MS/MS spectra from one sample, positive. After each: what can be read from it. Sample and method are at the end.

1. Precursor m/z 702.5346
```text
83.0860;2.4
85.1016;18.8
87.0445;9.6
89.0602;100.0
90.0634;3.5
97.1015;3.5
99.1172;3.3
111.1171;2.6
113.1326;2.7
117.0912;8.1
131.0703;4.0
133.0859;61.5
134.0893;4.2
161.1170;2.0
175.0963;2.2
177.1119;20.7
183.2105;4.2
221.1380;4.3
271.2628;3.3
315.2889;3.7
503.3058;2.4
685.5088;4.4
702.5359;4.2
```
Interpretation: Likely formula C35H72O12 ([M+NH4]+, ion C35H76NO12+). Likely class: Organooxygen compounds. Confidence 0.92. Retention time: 5.6 min.
Ranked candidates for C35H72O12 [M+NH4]+: CCCCCCCCCCCCCOCCOCCOCCOCCOCCOCCOCCOCCOCCOCCOCCO: 0.30; CC(C)CCCCCCCCCCOCCOCCOCCOCCOCCOCCOCCOCCOCCOCCOCCO: 0.08; something else: 0.62
Peak assignments: m/z 85.1016 C6H13+; m/z 87.0445 C4H7O2+; m/z 89.0602 C4H9O2+; m/z 117.0912 C6H13O2+; m/z 133.0859 C6H13O3+; m/z 177.1119 C8H17O4+; m/z 183.2105 C13H27+; m/z 221.1380 C10H21O5+; m/z 685.5088 C35H73O12+ (NH3 lost); m/z 702.5359 C35H76NO12+ precursor

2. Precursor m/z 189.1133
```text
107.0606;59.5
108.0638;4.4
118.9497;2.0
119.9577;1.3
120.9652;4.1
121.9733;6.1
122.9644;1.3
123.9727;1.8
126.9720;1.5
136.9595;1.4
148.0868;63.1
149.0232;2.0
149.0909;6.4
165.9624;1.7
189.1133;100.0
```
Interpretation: Ion formula C10H13N4+; adduct and structure open. Confidence 1.00. Retention time: 7.8 min.
Peak assignments: m/z 107.0606 C6H7N2+ (C4H6N2 lost); m/z 148.0868 C8H10N3+ (C2H3N lost); m/z 189.1133 C10H13N4+ precursor

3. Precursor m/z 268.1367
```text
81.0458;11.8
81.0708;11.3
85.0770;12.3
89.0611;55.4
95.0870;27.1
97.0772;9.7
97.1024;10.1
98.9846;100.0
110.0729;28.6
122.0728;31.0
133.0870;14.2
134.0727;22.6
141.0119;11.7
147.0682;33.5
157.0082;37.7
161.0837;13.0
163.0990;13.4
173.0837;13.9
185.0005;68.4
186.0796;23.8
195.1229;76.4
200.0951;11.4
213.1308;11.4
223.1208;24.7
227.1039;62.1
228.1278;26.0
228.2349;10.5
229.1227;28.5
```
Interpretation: Unknown. Retention time: 6.8 min.

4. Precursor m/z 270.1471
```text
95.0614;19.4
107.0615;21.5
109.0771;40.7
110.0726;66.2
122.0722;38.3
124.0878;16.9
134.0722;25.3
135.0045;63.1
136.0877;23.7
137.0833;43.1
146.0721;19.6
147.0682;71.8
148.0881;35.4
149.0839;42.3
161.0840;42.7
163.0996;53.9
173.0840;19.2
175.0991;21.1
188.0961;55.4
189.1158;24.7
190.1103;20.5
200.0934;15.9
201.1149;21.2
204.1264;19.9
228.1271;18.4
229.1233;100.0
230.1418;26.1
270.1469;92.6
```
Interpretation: No annotation. Retention time: 7.6 min.

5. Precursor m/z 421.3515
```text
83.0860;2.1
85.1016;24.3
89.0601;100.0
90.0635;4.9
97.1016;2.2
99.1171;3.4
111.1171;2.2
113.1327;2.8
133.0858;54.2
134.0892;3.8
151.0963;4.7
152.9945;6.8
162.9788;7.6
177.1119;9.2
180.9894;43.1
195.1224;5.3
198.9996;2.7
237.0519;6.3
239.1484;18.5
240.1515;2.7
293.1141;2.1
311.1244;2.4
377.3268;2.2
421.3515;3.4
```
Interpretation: Likely formula C23H48O6 ([M+H]+, ion C23H49O6+). Likely class: Organooxygen compounds. Confidence 0.99. Retention time: 5.6 min.
Ranked candidates for C23H48O6 [M+H]+: 2-[2-[2-[2-(2-tridecoxyethoxy)ethoxy]ethoxy]ethoxy]ethanol, CCCCCCCCCCCCCOCCOCCOCCOCCOCCO: 0.30; something else: 0.70
Peak assignments: m/z 85.1016 C6H13+; m/z 151.0963 C6H15O4+; m/z 195.1224 C8H19O5+; m/z 239.1484 C10H23O6+; m/z 421.3515 C23H49O6+ precursor

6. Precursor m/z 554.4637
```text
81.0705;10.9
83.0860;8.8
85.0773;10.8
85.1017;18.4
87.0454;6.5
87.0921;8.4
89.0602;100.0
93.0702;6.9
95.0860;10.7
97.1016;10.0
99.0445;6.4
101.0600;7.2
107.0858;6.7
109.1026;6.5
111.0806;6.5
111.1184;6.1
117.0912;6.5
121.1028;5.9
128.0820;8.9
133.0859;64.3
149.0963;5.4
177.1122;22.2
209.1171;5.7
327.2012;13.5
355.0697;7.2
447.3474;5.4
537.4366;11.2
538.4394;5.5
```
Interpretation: Likely formula C29H60O8 ([M+NH4]+, ion C29H64NO8+). Likely class: Organooxygen compounds. Confidence 0.93. Retention time: 5.9 min.
Ranked candidates for C29H60O8 [M+NH4]+: CCCCCCCCCCCCCCCOCCOCCOCCOCCOCCOCCOCCO: 0.48; something else: 0.52
Peak assignments: m/z 81.0705 C6H9+; m/z 83.0860 C6H11+; m/z 85.1017 C6H13+; m/z 93.0702 C7H9+; m/z 95.0860 C7H11+; m/z 97.1016 C7H13+; m/z 99.0445 C5H7O2+; m/z 101.0600 C5H9O2+; m/z 107.0858 C8H11+; m/z 111.0806 C7H11O+; m/z 117.0912 C6H13O2+; m/z 149.0963 C10H13O+; m/z 209.1171 C12H17O3+; m/z 327.2012 C14H31O8+; m/z 537.4366 C29H61O8+ (NH3 lost)

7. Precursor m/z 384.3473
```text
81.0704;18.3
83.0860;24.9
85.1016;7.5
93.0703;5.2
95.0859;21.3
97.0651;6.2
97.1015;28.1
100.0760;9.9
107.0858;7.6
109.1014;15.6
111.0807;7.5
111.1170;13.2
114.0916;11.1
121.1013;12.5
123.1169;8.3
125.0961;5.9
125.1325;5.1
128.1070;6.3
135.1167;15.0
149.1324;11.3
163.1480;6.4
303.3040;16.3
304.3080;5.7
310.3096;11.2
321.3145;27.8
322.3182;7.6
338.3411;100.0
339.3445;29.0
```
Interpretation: Likely formula C23H45NO3 ([M+H]+, ion C23H46NO3+). Confidence 0.95. Retention time: 5.9 min.
Ranked candidates for C23H45NO3 [M+H]+: 23-amino-23-oxotricosanoic acid, NC(=O)CCCCCCCCCCCCCCCCCCCCCC(=O)O: 0.07; 2-amino-8-oxotricosanoic acid, CCCCCCCCCCCCCCCC(=O)CCCCCC(N)C(=O)O: 0.05; something else: 0.88
Peak assignments: m/z 81.0704 C6H9+; m/z 83.0860 C6H11+; m/z 85.1016 C6H13+; m/z 93.0703 C7H9+; m/z 95.0859 C7H11+; m/z 97.0651 C6H9O+; m/z 97.1015 C7H13+; m/z 100.0760 C5H10NO+; m/z 107.0858 C8H11+; m/z 109.1014 C8H13+; m/z 111.0807 C7H11O+; m/z 111.1170 C8H15+; m/z 114.0916 C6H12NO+; m/z 123.1169 C9H15+; m/z 125.1325 C9H17+; m/z 128.1070 C7H14NO+; m/z 135.1167 C10H15+; m/z 149.1324 C11H17+; m/z 163.1480 C12H19+; m/z 303.3040 C22H39+ (CH7NO3 lost); m/z 310.3096 C20H40NO+ (C3H6O2 lost); m/z 321.3145 C22H41O+ (CH5NO2 lost); m/z 338.3411 C22H44NO+ (CH2O2 lost)

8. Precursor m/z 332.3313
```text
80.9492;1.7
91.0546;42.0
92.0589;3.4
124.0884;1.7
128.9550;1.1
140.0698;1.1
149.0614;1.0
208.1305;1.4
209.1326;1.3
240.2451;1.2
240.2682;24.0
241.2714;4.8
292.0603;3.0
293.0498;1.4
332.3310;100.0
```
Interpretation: Benzyl-dimethyl-tetradecylammonium, CCCCCCCCCCCCCC[N+](C)(C)Cc1ccccc1 or a close isomer (C23H42N, [M]+). Confidence 0.91. Retention time: 7.8 min.
Ranked candidates for C23H42N [M]+: Benzyl-dimethyl-tetradecylammonium, CCCCCCCCCCCCCC[N+](C)(C)Cc1ccccc1: 0.91; something else: 0.09
Peak assignments: m/z 91.0546 C7H7+; m/z 240.2682 C16H34N+ (C7H8 lost); m/z 332.3310 C23H42N+ precursor

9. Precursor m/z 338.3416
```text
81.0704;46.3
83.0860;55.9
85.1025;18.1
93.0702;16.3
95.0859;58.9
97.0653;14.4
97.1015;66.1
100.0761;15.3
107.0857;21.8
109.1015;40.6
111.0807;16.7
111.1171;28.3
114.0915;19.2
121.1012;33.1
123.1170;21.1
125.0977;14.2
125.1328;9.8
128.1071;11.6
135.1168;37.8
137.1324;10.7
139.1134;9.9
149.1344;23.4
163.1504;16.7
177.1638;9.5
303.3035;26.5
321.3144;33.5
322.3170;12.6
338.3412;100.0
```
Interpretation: Ion formula C22H44NO+; adduct and structure open. Likely class: Fatty Acyls. Confidence 1.00. Retention time: 5.9 min.
Peak assignments: m/z 81.0704 C6H9+; m/z 83.0860 C6H11+; m/z 93.0702 C7H9+; m/z 95.0859 C7H11+; m/z 97.0653 C6H9O+; m/z 97.1015 C7H13+; m/z 100.0761 C5H10NO+; m/z 107.0857 C8H11+; m/z 109.1015 C8H13+; m/z 111.0807 C7H11O+; m/z 111.1171 C8H15+; m/z 114.0915 C6H12NO+; m/z 123.1170 C9H15+; m/z 125.1328 C9H17+; m/z 128.1071 C7H14NO+; m/z 135.1168 C10H15+; m/z 137.1324 C10H17+; m/z 177.1638 C13H21+; m/z 303.3035 C22H39+ (H2O + NH3 lost); m/z 321.3144 C22H41O+ (NH3 lost); m/z 338.3412 C22H44NO+ precursor

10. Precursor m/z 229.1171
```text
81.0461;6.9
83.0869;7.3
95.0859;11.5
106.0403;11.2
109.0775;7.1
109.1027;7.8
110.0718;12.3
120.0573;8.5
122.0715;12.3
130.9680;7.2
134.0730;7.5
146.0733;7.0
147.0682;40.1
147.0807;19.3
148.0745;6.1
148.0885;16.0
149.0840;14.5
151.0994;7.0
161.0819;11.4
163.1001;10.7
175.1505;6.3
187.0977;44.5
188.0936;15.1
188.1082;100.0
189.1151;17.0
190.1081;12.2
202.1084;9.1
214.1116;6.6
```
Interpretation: No confident match or formula. Retention time: 6.9 min.

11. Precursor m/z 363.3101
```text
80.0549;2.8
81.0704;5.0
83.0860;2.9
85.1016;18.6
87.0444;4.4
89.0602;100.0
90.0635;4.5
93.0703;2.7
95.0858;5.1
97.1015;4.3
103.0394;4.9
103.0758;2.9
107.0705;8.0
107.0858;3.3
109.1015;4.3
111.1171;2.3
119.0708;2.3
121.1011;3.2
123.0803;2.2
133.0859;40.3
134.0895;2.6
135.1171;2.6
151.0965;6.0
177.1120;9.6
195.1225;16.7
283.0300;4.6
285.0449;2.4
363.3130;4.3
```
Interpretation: Ion formula C20H43O5+; adduct and structure open. Likely class: Organooxygen compounds. Confidence 1.00. Retention time: 5.6 min.
Peak assignments: m/z 81.0704 C6H9+; m/z 85.1016 C6H13+; m/z 87.0444 C4H7O2+; m/z 95.0858 C7H11+; m/z 97.1015 C7H13+; m/z 103.0394 C4H7O3+; m/z 107.0705 C4H11O3+; m/z 109.1015 C8H13+; m/z 151.0965 C6H15O4+; m/z 195.1225 C8H19O5+; m/z 363.3130 C20H43O5+ precursor

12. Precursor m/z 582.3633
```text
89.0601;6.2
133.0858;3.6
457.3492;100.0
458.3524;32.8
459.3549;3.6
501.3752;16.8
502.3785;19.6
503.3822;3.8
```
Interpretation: No annotation. Retention time: 6.1 min.

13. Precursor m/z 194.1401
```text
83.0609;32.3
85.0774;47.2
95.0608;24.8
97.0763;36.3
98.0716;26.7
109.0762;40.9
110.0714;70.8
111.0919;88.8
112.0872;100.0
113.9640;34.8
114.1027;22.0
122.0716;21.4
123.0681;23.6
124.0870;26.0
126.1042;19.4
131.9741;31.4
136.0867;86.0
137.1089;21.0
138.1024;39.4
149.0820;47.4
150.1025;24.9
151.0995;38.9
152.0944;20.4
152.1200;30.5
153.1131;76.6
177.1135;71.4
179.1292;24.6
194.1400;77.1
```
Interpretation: Ion formula C9H16N5+; adduct and structure open. Confidence 1.00. Retention time: 6.2 min.
Peak assignments: m/z 83.0609 C4H7N2+; m/z 95.0608 C5H7N2+ (C4H9N3 lost); m/z 97.0763 C5H9N2+ (C4H7N3 lost); m/z 98.0716 C4H8N3+ (C5H8N2 lost); m/z 109.0762 C6H9N2+ (C3H7N3 lost); m/z 110.0714 C5H8N3+ (C4H8N2 lost); m/z 111.0919 C6H11N2+ (C3H5N3 lost); m/z 112.0872 C5H10N3+ (C4H6N2 lost); m/z 114.1027 C5H12N3+ (C4H4N2 lost); m/z 122.0716 C6H8N3+ (C3H8N2 lost); m/z 124.0870 C6H10N3+ (C3H6N2 lost); m/z 136.0867 C7H10N3+ (C2H6N2 lost); m/z 138.1024 C7H12N3+ (C2H4N2 lost); m/z 149.0820 C7H9N4+ (C2H7N lost); m/z 150.1025 C8H12N3+ (CH4N2 lost); m/z 153.1131 C7H13N4+ (C2H3N lost); m/z 194.1400 C9H16N5+ precursor

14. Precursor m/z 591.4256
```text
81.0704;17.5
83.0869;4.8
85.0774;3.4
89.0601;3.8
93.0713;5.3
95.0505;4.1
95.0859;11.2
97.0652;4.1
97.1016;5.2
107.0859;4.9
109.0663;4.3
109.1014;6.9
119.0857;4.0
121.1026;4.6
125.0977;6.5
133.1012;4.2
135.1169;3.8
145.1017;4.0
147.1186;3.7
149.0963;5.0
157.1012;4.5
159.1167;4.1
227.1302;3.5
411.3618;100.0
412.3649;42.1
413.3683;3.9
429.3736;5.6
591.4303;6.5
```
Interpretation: Ion formula C35H59O7+; adduct and structure open. Likely class: Steroids and steroid derivatives. Confidence 0.93. Retention time: 5.8 min.
Peak assignments: m/z 81.0704 C6H9+; m/z 95.0859 C7H11+; m/z 97.0652 C6H9O+; m/z 97.1016 C7H13+; m/z 107.0859 C8H11+; m/z 109.1014 C8H13+; m/z 133.1012 C10H13+; m/z 145.1017 C11H13+; m/z 149.0963 C10H13O+; m/z 157.1012 C12H13+; m/z 159.1167 C12H15+; m/z 411.3618 C29H47O+; m/z 429.3736 C29H49O2+; m/z 591.4303 C35H59O7+ precursor

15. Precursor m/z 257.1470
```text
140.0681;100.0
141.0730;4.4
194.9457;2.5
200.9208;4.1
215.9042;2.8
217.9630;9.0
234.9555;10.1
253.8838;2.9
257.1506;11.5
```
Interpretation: Ion formula C10H22N2NaO4+; adduct and structure open. Confidence 0.96. Retention time: 8.6 min.
Peak assignments: m/z 140.0681 C5H11NNaO2+

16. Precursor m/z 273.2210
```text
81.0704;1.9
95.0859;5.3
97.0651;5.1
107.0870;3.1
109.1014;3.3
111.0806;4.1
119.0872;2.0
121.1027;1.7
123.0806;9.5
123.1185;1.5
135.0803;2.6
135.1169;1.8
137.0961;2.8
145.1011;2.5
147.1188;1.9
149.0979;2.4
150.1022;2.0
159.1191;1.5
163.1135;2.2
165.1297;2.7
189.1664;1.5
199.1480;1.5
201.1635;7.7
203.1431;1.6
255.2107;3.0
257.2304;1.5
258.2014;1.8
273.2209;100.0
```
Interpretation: Likely formula C19H28O ([M+H]+, ion C19H29O+). Confidence 0.91. Retention time: 5.8 min.
Peak assignments: m/z 81.0704 C6H9+; m/z 95.0859 C7H11+; m/z 97.0651 C6H9O+; m/z 109.1014 C8H13+; m/z 111.0806 C7H11O+; m/z 135.1169 C10H15+; m/z 137.0961 C9H13O+; m/z 145.1011 C11H13+; m/z 199.1480 C15H19+ (C4H10O lost); m/z 201.1635 C15H21+ (C4H8O lost); m/z 203.1431 C14H19O+ (C5H10 lost); m/z 255.2107 C19H27+ (H2O lost); m/z 273.2209 C19H29O+ precursor

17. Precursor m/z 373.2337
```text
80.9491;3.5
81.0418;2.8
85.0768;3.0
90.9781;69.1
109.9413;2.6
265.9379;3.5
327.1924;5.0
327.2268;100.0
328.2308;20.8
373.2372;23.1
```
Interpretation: Unassigned. Retention time: 7.5 min.

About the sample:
Source given for the study: drinking fountain
Mass spectrometer: Q Exactive
Preparation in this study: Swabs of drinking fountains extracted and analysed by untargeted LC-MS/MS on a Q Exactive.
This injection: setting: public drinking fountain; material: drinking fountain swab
Dataset: Wide MS Course Human Habitat Group 5
